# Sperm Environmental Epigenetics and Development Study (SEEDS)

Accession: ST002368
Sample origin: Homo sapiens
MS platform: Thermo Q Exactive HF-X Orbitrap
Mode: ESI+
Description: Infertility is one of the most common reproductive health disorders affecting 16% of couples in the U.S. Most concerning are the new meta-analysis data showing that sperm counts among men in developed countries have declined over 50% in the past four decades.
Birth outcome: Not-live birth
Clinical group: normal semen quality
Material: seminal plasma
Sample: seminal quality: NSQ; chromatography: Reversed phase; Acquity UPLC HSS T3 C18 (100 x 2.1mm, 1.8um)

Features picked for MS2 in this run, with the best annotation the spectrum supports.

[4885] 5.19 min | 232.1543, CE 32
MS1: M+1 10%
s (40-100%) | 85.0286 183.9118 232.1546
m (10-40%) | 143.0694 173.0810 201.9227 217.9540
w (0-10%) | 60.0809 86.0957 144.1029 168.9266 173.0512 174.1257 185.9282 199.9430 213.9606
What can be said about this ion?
[M+H]+ of CAR 4:0, C11H21NO4 (rule-based lipid annotation).
Annotated peaks: 232.1546: C11H22NO4+ (precursor) | 173.0810: C8H13O4+ loss of C3H9N | 85.0286: C4H5O2+ loss of C7H17NO2 | 60.0809: C3H10N+ loss of C8H12O4

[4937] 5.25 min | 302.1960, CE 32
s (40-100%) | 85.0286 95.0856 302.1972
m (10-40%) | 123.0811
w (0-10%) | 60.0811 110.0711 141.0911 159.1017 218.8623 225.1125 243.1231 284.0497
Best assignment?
Fragments are those of a acylcarnitine. Mass fits CAR 8:1;O, C15H27NO5, as [M+H]+. The places of the oxygens and of any double bond are not determined.
Annotated peaks: 302.1972: C15H28NO5+ (precursor) | 243.1231: C12H19O5+ loss of C3H9N | 225.1125: C12H17O4+ loss of C3H11NO | 159.1017: C8H15O3+ loss of C7H13NO2 | 141.0911: C8H13O2+ loss of C7H15NO3 | 123.0811: C8H11O+ loss of C7H17NO4 | 95.0856: C7H11+ | 85.0286: C4H5O2+ | 60.0811: C3H10N+

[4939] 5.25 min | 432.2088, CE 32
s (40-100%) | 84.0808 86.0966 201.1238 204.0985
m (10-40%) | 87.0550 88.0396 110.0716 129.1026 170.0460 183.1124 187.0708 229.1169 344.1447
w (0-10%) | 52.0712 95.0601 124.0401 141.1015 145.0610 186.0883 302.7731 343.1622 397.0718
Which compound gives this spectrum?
Likely formula C17H29N5O8 ([M+H]+, ion C17H30N5O8+).
Annotated peaks: 344.1447: C14H22N3O7+ loss of C3H8N2O | 343.1622: C14H23N4O6+ loss of C3H7NO2 | 229.1169: C8H15N5O3+• | 204.0985: C7H14N3O4+ | 201.1238: C9H17N2O3+ | 187.0708: C7H11N2O4+ | 186.0883: C7H12N3O3+ | 183.1124: C9H15N2O2+ | 145.0610: C5H9N2O3+ | 141.1015: C7H13N2O+ | 129.1026: C6H13N2O+ | 124.0401: C6H6NO2+ | 110.0716: C5H8N3+ | 95.0601: C5H7N2+ | 88.0396: C3H6NO2+ | 87.0550: C3H7N2O+ | 86.0966: C5H12N+ | 84.0808: C5H10N+

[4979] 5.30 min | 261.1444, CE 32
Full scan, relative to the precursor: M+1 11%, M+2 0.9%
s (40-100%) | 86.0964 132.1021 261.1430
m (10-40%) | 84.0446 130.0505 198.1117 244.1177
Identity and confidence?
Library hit: gamma-Glutamylleucine; C11H20N2O5; [M+H]+; CC(C)CC(NC(=O)CCC(N)C(=O)O)C(=O)O. Regioisomers cannot be ruled out by MS2.
Annotated peaks: 261.1430: C11H21N2O5+ (precursor) | 244.1177: C11H18NO5+ loss of NH3 | 198.1117: C10H16NO3+ loss of CH5NO2 | 132.1021: C6H14NO2+ loss of C5H7NO3 | 130.0505: C5H8NO3+ loss of C6H13NO2 | 86.0964: C5H12N+ loss of C6H9NO5 | 84.0446: C4H6NO+ loss of C7H15NO4

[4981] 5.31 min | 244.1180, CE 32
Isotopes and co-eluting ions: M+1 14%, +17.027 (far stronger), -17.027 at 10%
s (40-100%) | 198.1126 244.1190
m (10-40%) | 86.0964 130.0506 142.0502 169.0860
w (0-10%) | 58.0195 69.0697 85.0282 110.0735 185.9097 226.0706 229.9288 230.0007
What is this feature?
Composition C11H18NO5+; not identified further.
Annotated peaks: 244.1190: C11H18NO5+ (precursor) | 198.1126: C10H16NO3+ loss of CH2O2 | 169.0860: C9H13O3+ loss of C2H5NO2 | 142.0502: C6H8NO3+ loss of C5H10O2 | 130.0506: C5H8NO3+ loss of C6H10O2 | 86.0964: C5H12N+ loss of C6H6O5 | 85.0282: C4H5O2+ loss of C7H13NO3 | 69.0697: C5H9+ loss of C6H9NO5

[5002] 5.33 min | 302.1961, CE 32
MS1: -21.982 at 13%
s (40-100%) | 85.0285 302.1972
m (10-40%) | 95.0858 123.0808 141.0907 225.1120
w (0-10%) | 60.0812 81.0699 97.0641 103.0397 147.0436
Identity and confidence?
Lipid: CAR 8:1;O (C15H27NO5, [M+H]+).
Annotated peaks: 302.1972: C15H28NO5+ (precursor) | 225.1120: C12H17O4+ loss of C3H11NO | 147.0436: C9H7O2+ loss of C6H21NO3 | 141.0907: C8H13O2+ loss of C7H15NO3 | 123.0808: C8H11O+ loss of C7H17NO4 | 103.0397: C4H7O3+ loss of C11H21NO2 | 97.0641: C6H9O+ | 95.0858: C7H11+ | 85.0285: C4H5O2+ | 81.0699: C6H9+ | 60.0812: C3H10N+

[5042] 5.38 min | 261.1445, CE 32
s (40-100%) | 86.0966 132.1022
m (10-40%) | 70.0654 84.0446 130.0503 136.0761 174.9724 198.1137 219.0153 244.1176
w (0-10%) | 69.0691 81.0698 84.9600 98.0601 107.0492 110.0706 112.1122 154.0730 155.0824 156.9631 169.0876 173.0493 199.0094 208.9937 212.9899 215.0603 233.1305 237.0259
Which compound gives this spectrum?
Composition C11H21N2O5+; not identified further.
Annotated peaks: 244.1176: C11H18NO5+ loss of NH3 | 155.0824: C7H11N2O2+ loss of C4H10O3 | 136.0761: C8H10NO+ loss of C3H11NO4 | 132.1022: C6H14NO2+ loss of C5H7NO3 | 130.0503: C5H8NO3+ loss of C6H13NO2 | 112.1122: C7H14N+ loss of C4H7NO5 | 107.0492: C7H7O+ loss of C4H14N2O4 | 98.0601: C5H8NO+ loss of C6H13NO4 | 86.0966: C5H12N+ loss of C6H9NO5 | 84.0446: C4H6NO+ loss of C7H15NO4 | 81.0698: C6H9+ loss of C5H12N2O5 | 70.0654: C4H8N+ loss of C7H13NO5 | 69.0691: C5H9+ loss of C6H12N2O5

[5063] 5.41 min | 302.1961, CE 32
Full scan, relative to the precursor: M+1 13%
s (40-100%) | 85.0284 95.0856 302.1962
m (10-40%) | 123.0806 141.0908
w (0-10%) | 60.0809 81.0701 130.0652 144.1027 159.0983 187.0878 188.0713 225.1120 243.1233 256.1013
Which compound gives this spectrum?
CAR 8:1;O, C15H27NO5, [M+H]+; acylcarnitine by its class-specific fragments.
Annotated peaks: 302.1962: C15H28NO5+ (precursor) | 243.1233: C12H19O5+ loss of C3H9N | 225.1120: C12H17O4+ loss of C3H11NO | 144.1027: C7H14NO2+ loss of C8H14O3 | 141.0908: C8H13O2+ loss of C7H15NO3 | 130.0652: C9H8N+ loss of C6H20O5 | 123.0806: C8H11O+ loss of C7H17NO4 | 95.0856: C7H11+ | 85.0284: C4H5O2+ | 81.0701: C6H9+ | 60.0809: C3H10N+

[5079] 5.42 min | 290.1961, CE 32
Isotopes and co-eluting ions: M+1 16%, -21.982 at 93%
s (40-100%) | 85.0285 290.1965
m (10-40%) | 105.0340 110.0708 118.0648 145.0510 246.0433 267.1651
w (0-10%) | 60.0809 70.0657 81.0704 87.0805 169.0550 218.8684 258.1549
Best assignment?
acylcarnitine; CAR 7:0;O; C14H27NO5; [M+H]+.
Annotated peaks: 290.1965: C14H28NO5+ (precursor) | 118.0648: C8H8N+ loss of C6H20O5 | 105.0340: C7H5O+ loss of C7H23NO4 | 87.0805: C5H11O+ | 85.0285: C4H5O2+ | 81.0704: C6H9+ | 70.0657: C4H8N+ | 60.0809: C3H10N+

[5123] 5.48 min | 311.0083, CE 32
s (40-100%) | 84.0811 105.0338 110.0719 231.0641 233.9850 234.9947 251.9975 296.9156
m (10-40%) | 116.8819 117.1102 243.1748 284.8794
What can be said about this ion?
Unassigned.

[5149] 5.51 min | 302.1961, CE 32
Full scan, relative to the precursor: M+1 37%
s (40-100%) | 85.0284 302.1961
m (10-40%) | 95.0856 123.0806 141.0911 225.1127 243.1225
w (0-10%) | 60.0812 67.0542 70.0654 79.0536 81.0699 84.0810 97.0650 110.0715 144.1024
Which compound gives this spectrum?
acylcarnitine; CAR 8:1;O; C15H27NO5; [M+H]+.
Annotated peaks: 302.1961: C15H28NO5+ (precursor) | 243.1225: C12H19O5+ loss of C3H9N | 225.1127: C12H17O4+ loss of C3H11NO | 144.1024: C7H14NO2+ loss of C8H14O3 | 141.0911: C8H13O2+ loss of C7H15NO3 | 123.0806: C8H11O+ loss of C7H17NO4 | 97.0650: C6H9O+ | 95.0856: C7H11+ | 85.0284: C4H5O2+ | 81.0699: C6H9+ | 79.0536: C6H7+ | 70.0654: C4H8N+ | 60.0812: C3H10N+

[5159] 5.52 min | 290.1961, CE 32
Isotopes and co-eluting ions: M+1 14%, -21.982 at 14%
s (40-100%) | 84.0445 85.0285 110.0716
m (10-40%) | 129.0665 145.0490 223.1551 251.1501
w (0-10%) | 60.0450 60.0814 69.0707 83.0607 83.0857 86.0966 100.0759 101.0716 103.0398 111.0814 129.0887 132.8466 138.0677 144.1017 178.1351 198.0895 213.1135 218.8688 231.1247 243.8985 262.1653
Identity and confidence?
Lipid: CAR 7:0;O (C14H27NO5, [M+H]+).
Annotated peaks: 223.1551: C10H23O5+ loss of C4H5N | 145.0490: C6H9O4+ loss of C8H19NO | 144.1017: C7H14NO2+ loss of C7H14O3 | 111.0814: C7H11O+ loss of C7H17NO4 | 103.0398: C4H7O3+ loss of C10H21NO2 | 86.0966: C5H12N+ | 85.0285: C4H5O2+ | 84.0445: C4H6NO+ | 83.0857: C6H11+ | 60.0814: C3H10N+ | 60.0450: C2H6NO+
